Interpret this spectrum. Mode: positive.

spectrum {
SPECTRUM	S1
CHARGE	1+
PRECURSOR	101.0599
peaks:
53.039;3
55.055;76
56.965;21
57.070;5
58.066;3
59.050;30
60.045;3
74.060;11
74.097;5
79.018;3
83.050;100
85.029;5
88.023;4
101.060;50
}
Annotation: Likely formula C5H8O2 ([M+H]+, ion C5H9O2+). Estimated probability 0.99. Retention 6.3 min.
Ranked candidates for C5H8O2 [M+H]+: Acetylacetone, CC(=O)CC(C)=O (19%); 4-Oxopentanal, CC(=O)CCC=O (10%); Glutaraldehyde, O=CCCCC=O (9%); other (62%)

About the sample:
Organisms in the study include: Bacteria, Fungi
MS platform: Q Exactive Plus
Preparation in this study: Swabs preserved in 50% ethanol; HPLC-MS/MS on Q Exactive, XBridge BEH Shield RP18 column, water/acetonitrile with 0.1% formic acid, positive mode, HCD MS2; Compound Discoverer processing.
Study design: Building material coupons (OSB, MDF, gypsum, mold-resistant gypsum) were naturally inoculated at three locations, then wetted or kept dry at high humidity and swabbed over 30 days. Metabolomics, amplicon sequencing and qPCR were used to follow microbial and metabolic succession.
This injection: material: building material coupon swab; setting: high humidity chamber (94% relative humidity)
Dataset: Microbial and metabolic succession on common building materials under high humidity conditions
